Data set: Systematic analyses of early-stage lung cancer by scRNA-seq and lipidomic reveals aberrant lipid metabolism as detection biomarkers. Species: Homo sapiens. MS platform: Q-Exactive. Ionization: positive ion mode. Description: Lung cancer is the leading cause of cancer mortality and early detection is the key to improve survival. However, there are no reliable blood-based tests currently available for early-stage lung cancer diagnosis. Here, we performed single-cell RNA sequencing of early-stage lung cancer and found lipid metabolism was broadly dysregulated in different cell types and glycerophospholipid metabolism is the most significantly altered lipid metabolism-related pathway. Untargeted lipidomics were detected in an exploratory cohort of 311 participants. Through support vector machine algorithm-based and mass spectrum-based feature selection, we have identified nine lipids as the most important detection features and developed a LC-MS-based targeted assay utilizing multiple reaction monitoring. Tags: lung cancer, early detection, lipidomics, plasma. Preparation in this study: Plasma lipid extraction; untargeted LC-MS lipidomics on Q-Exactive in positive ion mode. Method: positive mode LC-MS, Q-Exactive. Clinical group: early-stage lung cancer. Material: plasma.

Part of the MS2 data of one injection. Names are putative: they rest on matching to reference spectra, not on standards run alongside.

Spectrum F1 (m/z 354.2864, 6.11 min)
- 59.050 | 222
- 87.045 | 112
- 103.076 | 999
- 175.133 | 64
C17H40NO6+; most likely C17H36O6 as [M+NH4]+. No structure assigned. (p = 0.95).
Fragment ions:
  175.133 C9H19O3+
  103.076 C5H11O2+
  87.045 C4H7O2+
  59.050 C3H7O+
Structure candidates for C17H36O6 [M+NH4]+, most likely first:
  CCCCOCCOCCOCOCCOCCOCCCC: 42%
  none of these: 58%

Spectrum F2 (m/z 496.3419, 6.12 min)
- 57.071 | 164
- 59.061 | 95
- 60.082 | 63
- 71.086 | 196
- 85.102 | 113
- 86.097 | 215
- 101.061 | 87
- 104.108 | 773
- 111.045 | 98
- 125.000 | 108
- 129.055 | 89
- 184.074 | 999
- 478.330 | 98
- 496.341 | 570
LPC 16:0, C24H50NO7P, [M+H]+; lysophosphatidylcholine by its class-specific fragments.
Fragment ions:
  496.341 precursor
  478.330 C24H49NO6P+ (H2O lost)
  184.074 C5H15NO4P+
  129.055 C6H9O3+
  125.000 C2H6O4P+
  111.045 C6H7O2+
  104.108 C5H14NO+
  101.061 C5H9O2+
  86.097 C5H12N+
  85.102 C6H13+
  71.086 C5H11+
  60.082 C3H10N+
  57.071 C4H9+

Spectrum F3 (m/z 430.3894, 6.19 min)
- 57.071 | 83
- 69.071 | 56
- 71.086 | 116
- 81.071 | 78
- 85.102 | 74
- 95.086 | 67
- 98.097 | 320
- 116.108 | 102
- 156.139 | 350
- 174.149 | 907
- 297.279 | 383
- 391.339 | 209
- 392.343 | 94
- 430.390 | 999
C25H52NO4+; most likely C25H51NO4 as [M+H]+. No structure assigned. Class: Fatty Acyls. (p = 0.96).
Fragment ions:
  430.390 precursor
  297.279 C19H37O2+
  174.149 C9H20NO2+
  156.139 C9H18NO+
  116.108 C6H14NO+
  98.097 C6H12N+
  95.086 C7H11+
  85.102 C6H13+
  81.071 C6H9+
  71.086 C5H11+
  69.071 C5H9+
  57.071 C4H9+
Structure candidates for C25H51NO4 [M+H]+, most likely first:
  CCCCCCCCCCCCCCCC(=O)OC(C)CN(CC(C)O)CC(C)O (in silico): 19%
  none of these: 81%

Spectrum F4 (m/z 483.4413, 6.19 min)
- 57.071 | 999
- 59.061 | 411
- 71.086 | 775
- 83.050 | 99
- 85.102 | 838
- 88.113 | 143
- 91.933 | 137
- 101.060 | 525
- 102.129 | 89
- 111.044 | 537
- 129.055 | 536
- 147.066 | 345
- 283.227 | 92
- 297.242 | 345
C30H59O4+; most likely C30H58O4 as [M+H]+. No structure assigned. Class: Fatty Acyls. (p = 0.98).
Fragment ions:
  297.242 C18H33O3+
  283.227 C17H31O3+
  147.066 C6H11O4+
  129.055 C6H9O3+
  111.044 C6H7O2+
  101.060 C5H9O2+
  85.102 C6H13+
  83.050 C5H7O+
  71.086 C5H11+
  57.071 C4H9+
Structure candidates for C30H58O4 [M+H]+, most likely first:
  bis(10-methylundecyl) hexanedioate, CC(C)CCCCCCCCCOC(=O)CCCCC(=O)OCCCCCCCCCC(C)C: 24%
  didodecyl hexanedioate, CCCCCCCCCCCCOC(=O)CCCCC(=O)OCCCCCCCCCCCC: 9%
  bis(2-ethyldecyl) hexanedioate, CCCCCCCCC(CC)COC(=O)CCCCC(=O)OCC(CC)CCCCCCCC: 5%
  bis(2-butyloctyl) hexanedioate, CCCCCCC(CCCC)COC(=O)CCCCC(=O)OCC(CCCC)CCCCCC: 4%
  none of these: 58%

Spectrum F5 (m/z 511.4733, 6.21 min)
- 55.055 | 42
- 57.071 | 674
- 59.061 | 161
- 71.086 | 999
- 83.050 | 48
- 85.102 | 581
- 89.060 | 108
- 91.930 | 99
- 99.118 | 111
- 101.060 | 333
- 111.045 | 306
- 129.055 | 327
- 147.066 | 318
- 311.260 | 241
Ion formula C32H63O4+; adduct and structure open. Class: Fatty Acyls. (p = 0.99).
Fragment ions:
  311.260 C19H35O3+
  147.066 C6H11O4+
  129.055 C6H9O3+
  111.045 C6H7O2+
  101.060 C5H9O2+
  99.118 C7H15+
  85.102 C6H13+
  83.050 C5H7O+
  71.086 C5H11+
  57.071 C4H9+
  55.055 C4H7+

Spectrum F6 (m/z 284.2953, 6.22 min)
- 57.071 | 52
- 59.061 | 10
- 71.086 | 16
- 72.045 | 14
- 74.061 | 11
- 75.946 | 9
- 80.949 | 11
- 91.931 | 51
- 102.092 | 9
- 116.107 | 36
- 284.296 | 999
Ion formula C18H38NO+; adduct and structure open. Possibly formed in the source. (p = 1.00).
Fragment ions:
  284.296 precursor
  116.107 C6H14NO+
  102.092 C5H12NO+
  74.061 C3H8NO+
  72.045 C3H6NO+
  71.086 C5H11+
  57.071 C4H9+

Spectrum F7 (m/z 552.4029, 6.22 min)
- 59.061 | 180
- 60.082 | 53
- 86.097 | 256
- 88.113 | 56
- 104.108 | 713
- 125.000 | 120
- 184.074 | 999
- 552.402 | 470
Fragments are those of a lysophosphatidylcholine. Mass fits LPC 20:0, C28H58NO7P, as [M+H]+.
Fragment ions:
  552.402 precursor
  184.074 C5H15NO4P+
  125.000 C2H6O4P+
  104.108 C5H14NO+
  88.113 C5H14N+
  86.097 C5H12N+
  60.082 C3H10N+

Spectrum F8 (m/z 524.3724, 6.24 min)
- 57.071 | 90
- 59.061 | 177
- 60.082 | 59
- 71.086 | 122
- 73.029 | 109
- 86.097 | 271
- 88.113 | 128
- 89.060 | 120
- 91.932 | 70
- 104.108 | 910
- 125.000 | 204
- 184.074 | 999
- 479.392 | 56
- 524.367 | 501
[M+H]+ of LPC 18:0, C26H54NO7P (rule-based lipid annotation).
Fragment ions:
  184.074 C5H15NO4P+
  125.000 C2H6O4P+
  104.108 C5H14NO+
  88.113 C5H14N+
  86.097 C5H12N+
  73.029 C3H5O2+
  71.086 C5H11+
  60.082 C3H10N+
  57.071 C4H9+

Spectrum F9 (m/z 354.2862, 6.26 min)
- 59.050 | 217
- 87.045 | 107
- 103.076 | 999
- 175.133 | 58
C17H40NO6+; most likely C17H36O6 as [M+NH4]+. No structure assigned. Class: Organooxygen compounds. (p = 0.95).
Fragment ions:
  175.133 C9H19O3+
  103.076 C5H11O2+
  87.045 C4H7O2+
  59.050 C3H7O+
Structure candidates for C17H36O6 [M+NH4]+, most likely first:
  CCCCOCCOCCOCOCCOCCOCCCC: 42%
  none of these: 58%

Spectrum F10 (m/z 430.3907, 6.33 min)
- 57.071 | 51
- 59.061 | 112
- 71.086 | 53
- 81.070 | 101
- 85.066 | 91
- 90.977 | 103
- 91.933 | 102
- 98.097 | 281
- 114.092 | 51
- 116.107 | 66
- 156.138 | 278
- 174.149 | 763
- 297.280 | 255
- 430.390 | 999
C25H52NO4+; most likely C25H51NO4 as [M+H]+. No structure assigned. Class: Fatty Acyls. (p = 0.96).
Fragment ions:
  430.390 precursor
  297.280 C19H37O2+
  174.149 C9H20NO2+
  156.138 C9H18NO+
  116.107 C6H14NO+
  114.092 C6H12NO+
  98.097 C6H12N+
  85.066 C5H9O+
  81.070 C6H9+
  71.086 C5H11+
  57.071 C4H9+
Structure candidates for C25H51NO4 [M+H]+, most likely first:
  CCCCCCCCCCCCCCCC(=O)OC(C)CN(CC(C)O)CC(C)O (in silico): 19%
  none of these: 81%

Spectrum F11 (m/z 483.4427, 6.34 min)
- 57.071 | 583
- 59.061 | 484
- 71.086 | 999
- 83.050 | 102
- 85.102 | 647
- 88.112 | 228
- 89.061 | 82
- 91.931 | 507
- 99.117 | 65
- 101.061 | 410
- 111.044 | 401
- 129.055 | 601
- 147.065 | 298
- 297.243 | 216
C30H59O4+; most likely C30H58O4 as [M+H]+. No structure assigned. Class: Fatty Acyls. (p = 0.97).
Fragment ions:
  297.243 C18H33O3+
  147.065 C6H11O4+
  129.055 C6H9O3+
  111.044 C6H7O2+
  101.061 C5H9O2+
  99.117 C7H15+
  85.102 C6H13+
  83.050 C5H7O+
  71.086 C5H11+
  57.071 C4H9+
Structure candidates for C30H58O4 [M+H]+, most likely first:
  bis(10-methylundecyl) hexanedioate, CC(C)CCCCCCCCCOC(=O)CCCCC(=O)OCCCCCCCCCC(C)C: 24%
  didodecyl hexanedioate, CCCCCCCCCCCCOC(=O)CCCCC(=O)OCCCCCCCCCCCC: 9%
  bis(2-ethyldecyl) hexanedioate, CCCCCCCCC(CC)COC(=O)CCCCC(=O)OCC(CC)CCCCCCCC: 5%
  bis(2-butyloctyl) hexanedioate, CCCCCCC(CCCC)COC(=O)CCCCC(=O)OCC(CCCC)CCCCCC: 4%
  none of these: 58%

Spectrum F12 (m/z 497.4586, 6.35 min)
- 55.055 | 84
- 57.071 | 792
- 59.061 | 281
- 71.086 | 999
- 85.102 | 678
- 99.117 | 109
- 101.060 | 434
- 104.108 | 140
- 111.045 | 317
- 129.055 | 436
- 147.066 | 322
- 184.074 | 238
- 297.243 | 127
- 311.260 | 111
Ion formula C31H61O4+; adduct and structure open. Class: Fatty Acyls. (p = 0.99).
Fragment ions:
  311.260 C19H35O3+
  297.243 C18H33O3+
  147.066 C6H11O4+
  129.055 C6H9O3+
  111.045 C6H7O2+
  101.060 C5H9O2+
  99.117 C7H15+
  85.102 C6H13+
  71.086 C5H11+
  57.071 C4H9+
  55.055 C4H7+

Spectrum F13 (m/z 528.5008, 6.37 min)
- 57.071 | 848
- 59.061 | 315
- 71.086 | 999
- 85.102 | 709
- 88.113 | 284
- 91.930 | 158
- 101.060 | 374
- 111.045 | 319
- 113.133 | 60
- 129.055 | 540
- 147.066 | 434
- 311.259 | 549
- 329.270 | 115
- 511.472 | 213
Ion formula C32H66NO4+; adduct and structure open. Class: Fatty Acyls. (p = 1.00).
Fragment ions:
  511.472 C32H63O4+ (NH3 lost)
  329.270 C19H37O4+
  147.066 C6H11O4+
  129.055 C6H9O3+
  113.133 C8H17+
  111.045 C6H7O2+
  101.060 C5H9O2+
  85.102 C6H13+
  71.086 C5H11+
  57.071 C4H9+

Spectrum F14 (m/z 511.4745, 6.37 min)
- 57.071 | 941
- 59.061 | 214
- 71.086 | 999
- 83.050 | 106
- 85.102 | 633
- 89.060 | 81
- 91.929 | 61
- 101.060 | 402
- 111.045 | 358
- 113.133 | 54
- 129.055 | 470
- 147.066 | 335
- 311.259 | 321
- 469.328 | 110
Ion formula C32H63O4+; adduct and structure open. Class: Fatty Acyls. (p = 0.99).
Fragment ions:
  311.259 C19H35O3+
  147.066 C6H11O4+
  129.055 C6H9O3+
  113.133 C8H17+
  111.045 C6H7O2+
  101.060 C5H9O2+
  85.102 C6H13+
  83.050 C5H7O+
  71.086 C5H11+
  57.071 C4H9+

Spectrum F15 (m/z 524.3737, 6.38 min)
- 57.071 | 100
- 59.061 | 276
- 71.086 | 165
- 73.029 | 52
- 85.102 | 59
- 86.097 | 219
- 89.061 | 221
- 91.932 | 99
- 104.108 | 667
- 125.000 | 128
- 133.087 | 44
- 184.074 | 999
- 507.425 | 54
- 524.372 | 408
Fragments are those of a lysophosphatidylcholine. Mass fits LPC 18:0, C26H54NO7P, as [M+H]+.
Fragment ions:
  524.372 precursor
  184.074 C5H15NO4P+
  125.000 C2H6O4P+
  104.108 C5H14NO+
  86.097 C5H12N+
  85.102 C6H13+
  73.029 C3H5O2+
  71.086 C5H11+
  57.071 C4H9+

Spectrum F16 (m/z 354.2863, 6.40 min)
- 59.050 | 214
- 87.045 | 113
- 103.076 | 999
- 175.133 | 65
C17H40NO6+; most likely C17H36O6 as [M+NH4]+. No structure assigned. (p = 0.95).
Fragment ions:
  175.133 C9H19O3+
  103.076 C5H11O2+
  87.045 C4H7O2+
  59.050 C3H7O+
Structure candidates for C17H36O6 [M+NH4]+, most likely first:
  CCCCOCCOCCOCOCCOCCOCCCC: 42%
  none of these: 58%

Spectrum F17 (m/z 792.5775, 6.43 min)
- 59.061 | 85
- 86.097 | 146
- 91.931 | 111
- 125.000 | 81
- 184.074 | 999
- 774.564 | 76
[M+H]+ of PC 34:1;O2, C42H82NO10P. (p = 0.94).
Fragment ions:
  774.564 C42H81NO9P+ (H2O lost)
  184.074 C5H15NO4P+
  125.000 C2H6O4P+
  86.097 C5H12N+

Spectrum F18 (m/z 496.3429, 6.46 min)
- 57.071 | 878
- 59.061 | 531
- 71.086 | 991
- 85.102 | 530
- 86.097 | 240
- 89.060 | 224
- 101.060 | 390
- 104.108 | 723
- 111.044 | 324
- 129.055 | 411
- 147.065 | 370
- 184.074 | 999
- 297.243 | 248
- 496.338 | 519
Fragments are those of a lysophosphatidylcholine. Mass fits LPC 16:0, C24H50NO7P, as [M+H]+.
Fragment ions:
  496.338 precursor
  297.243 C18H33O3+
  184.074 C5H15NO4P+
  147.065 C6H11O4+
  129.055 C6H9O3+
  111.044 C6H7O2+
  104.108 C5H14NO+
  101.060 C5H9O2+
  86.097 C5H12N+
  85.102 C6H13+
  71.086 C5H11+
  57.071 C4H9+

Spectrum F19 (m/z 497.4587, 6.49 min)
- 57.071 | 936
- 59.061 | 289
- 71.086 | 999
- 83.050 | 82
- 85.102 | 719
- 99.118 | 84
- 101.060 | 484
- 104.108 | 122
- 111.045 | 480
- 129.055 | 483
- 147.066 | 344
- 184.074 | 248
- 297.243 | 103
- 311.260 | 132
Ion formula C31H61O4+; adduct and structure open. Class: Fatty Acyls. (p = 0.99).
Fragment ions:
  311.260 C19H35O3+
  297.243 C18H33O3+
  147.066 C6H11O4+
  129.055 C6H9O3+
  111.045 C6H7O2+
  101.060 C5H9O2+
  99.118 C7H15+
  85.102 C6H13+
  83.050 C5H7O+
  71.086 C5H11+
  57.071 C4H9+

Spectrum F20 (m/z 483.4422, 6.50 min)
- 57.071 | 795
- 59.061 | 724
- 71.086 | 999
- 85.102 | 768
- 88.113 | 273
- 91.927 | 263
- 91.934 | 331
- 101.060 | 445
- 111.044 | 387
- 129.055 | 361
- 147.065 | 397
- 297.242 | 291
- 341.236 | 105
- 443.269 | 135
C30H59O4+; most likely C30H58O4 as [M+H]+. No structure assigned. Class: Fatty Acyls. (p = 0.96).
Fragment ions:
  297.242 C18H33O3+
  147.065 C6H11O4+
  129.055 C6H9O3+
  111.044 C6H7O2+
  101.060 C5H9O2+
  85.102 C6H13+
  71.086 C5H11+
  57.071 C4H9+
Structure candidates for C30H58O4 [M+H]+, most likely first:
  bis(10-methylundecyl) hexanedioate, CC(C)CCCCCCCCCOC(=O)CCCCC(=O)OCCCCCCCCCC(C)C: 17%
  didodecyl hexanedioate, CCCCCCCCCCCCOC(=O)CCCCC(=O)OCCCCCCCCCCCC: 15%
  bis(2-ethyldecyl) hexanedioate, CCCCCCCCC(CC)COC(=O)CCCCC(=O)OCC(CC)CCCCCCCC: 5%
  bis(2-butyloctyl) hexanedioate, CCCCCCC(CCCC)COC(=O)CCCCC(=O)OCC(CCCC)CCCCCC: 4%
  none of these: 59%

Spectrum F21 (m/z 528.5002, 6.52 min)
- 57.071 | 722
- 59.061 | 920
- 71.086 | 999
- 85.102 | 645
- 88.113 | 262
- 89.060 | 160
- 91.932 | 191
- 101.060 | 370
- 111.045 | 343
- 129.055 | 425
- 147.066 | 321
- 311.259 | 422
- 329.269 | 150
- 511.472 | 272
Ion formula C32H66NO4+; adduct and structure open. Class: Fatty Acyls. (p = 0.95).
Fragment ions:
  511.472 C32H63O4+ (NH3 lost)
  329.269 C19H37O4+
  147.066 C6H11O4+
  129.055 C6H9O3+
  111.045 C6H7O2+
  101.060 C5H9O2+
  85.102 C6H13+
  71.086 C5H11+
  57.071 C4H9+

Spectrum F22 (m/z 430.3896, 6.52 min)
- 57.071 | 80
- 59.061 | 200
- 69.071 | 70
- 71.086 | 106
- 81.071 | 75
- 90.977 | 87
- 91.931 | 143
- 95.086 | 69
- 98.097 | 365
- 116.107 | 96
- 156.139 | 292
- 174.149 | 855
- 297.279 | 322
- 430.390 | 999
C25H52NO4+; most likely C25H51NO4 as [M+H]+. No structure assigned. Class: Fatty Acyls. (p = 0.97).
Fragment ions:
  430.390 precursor
  297.279 C19H37O2+
  174.149 C9H20NO2+
  156.139 C9H18NO+
  116.107 C6H14NO+
  98.097 C6H12N+
  95.086 C7H11+
  81.071 C6H9+
  71.086 C5H11+
  69.071 C5H9+
  57.071 C4H9+
Structure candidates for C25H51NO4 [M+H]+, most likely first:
  CCCCCCCCCCCCCCCC(=O)OC(C)CN(CC(C)O)CC(C)O (in silico): 19%
  none of these: 81%

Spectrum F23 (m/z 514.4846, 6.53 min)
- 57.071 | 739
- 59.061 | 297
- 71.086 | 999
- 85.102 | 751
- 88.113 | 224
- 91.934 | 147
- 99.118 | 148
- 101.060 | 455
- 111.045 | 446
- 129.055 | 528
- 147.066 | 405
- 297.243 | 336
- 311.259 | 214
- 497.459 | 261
Ion formula C31H64NO4+; adduct and structure open. Class: Fatty Acyls. (p = 1.00).
Fragment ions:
  497.459 C31H61O4+ (NH3 lost)
  147.066 C6H11O4+
  129.055 C6H9O3+
  111.045 C6H7O2+
  101.060 C5H9O2+
  99.118 C7H15+
  85.102 C6H13+
  71.086 C5H11+
  57.071 C4H9+

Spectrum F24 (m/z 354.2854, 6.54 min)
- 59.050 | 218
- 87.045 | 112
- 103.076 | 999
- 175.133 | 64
C17H40NO6+; most likely C17H36O6 as [M+NH4]+. No structure assigned. Class: Organooxygen compounds. (p = 0.95).
Fragment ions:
  175.133 C9H19O3+
  103.076 C5H11O2+
  87.045 C4H7O2+
  59.050 C3H7O+
Structure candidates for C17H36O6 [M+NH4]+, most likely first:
  CCCCOCCOCCOCOCCOCCOCCCC: 42%
  none of these: 58%

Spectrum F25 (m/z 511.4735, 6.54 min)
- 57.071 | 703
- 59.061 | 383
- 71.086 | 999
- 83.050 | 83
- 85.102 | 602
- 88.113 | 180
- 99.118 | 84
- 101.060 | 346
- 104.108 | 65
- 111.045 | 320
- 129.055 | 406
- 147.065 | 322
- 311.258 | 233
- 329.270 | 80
Ion formula C32H63O4+; adduct and structure open. Class: Fatty Acyls. (p = 0.99).
Fragment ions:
  329.270 C19H37O4+
  311.258 C19H35O3+
  147.065 C6H11O4+
  129.055 C6H9O3+
  111.045 C6H7O2+
  101.060 C5H9O2+
  99.118 C7H15+
  85.102 C6H13+
  83.050 C5H7O+
  71.086 C5H11+
  57.071 C4H9+

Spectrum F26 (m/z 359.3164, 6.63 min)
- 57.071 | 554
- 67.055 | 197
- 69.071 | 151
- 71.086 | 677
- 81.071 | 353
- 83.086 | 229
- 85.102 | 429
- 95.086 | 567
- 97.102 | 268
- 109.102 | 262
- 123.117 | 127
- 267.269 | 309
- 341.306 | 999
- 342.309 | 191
MG 18:0, C21H42O4, [M+H]+ (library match). Belongs to monoacylglycerol.
Fragment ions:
  341.306 C21H41O3+ (H2O lost)
  267.269 C18H35O+ (C3H8O3 lost)
  123.117 C9H15+
  109.102 C8H13+
  97.102 C7H13+
  95.086 C7H11+
  85.102 C6H13+
  83.086 C6H11+
  81.071 C6H9+
  71.086 C5H11+
  69.071 C5H9+
  67.055 C5H7+
  57.071 C4H9+

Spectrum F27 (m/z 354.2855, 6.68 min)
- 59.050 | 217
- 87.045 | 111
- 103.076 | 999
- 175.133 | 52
C17H40NO6+; most likely C17H36O6 as [M+NH4]+. No structure assigned. Class: Organooxygen compounds. (p = 0.95).
Fragment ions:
  175.133 C9H19O3+
  103.076 C5H11O2+
  87.045 C4H7O2+
  59.050 C3H7O+
Structure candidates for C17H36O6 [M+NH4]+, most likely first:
  CCCCOCCOCCOCOCCOCCOCCCC: 42%
  none of these: 58%

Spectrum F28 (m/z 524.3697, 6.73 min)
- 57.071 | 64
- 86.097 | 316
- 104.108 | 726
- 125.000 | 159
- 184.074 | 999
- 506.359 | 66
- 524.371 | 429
Level 3: LPC 18:0 | C26H54NO7P | [M+H]+. Branching and the place of the chain on the backbone are not determined.
Fragment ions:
  524.371 precursor
  184.074 C5H15NO4P+
  125.000 C2H6O4P+
  104.108 C5H14NO+
  86.097 C5H12N+
  57.071 C4H9+

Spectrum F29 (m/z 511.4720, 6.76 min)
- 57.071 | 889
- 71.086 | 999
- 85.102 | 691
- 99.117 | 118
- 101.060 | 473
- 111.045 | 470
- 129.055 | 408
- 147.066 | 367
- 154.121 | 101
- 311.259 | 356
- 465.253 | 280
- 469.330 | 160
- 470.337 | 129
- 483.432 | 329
Ion formula C32H63O4+; adduct and structure open. (p = 0.99).
Fragment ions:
  311.259 C19H35O3+
  147.066 C6H11O4+
  129.055 C6H9O3+
  111.045 C6H7O2+
  101.060 C5H9O2+
  99.117 C7H15+
  85.102 C6H13+
  71.086 C5H11+
  57.071 C4H9+

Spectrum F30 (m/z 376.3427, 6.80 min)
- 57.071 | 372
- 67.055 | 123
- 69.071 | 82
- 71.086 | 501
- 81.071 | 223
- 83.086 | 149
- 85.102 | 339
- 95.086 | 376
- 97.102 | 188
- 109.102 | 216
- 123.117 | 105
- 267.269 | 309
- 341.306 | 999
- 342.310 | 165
C21H42O4, [M+NH4]+: MG 18:0 or an isomer (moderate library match).
Fragment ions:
  341.306 C21H41O3+ (H2O + NH3 lost)
  267.269 C18H35O+
  123.117 C9H15+
  109.102 C8H13+
  97.102 C7H13+
  95.086 C7H11+
  85.102 C6H13+
  83.086 C6H11+
  81.071 C6H9+
  71.086 C5H11+
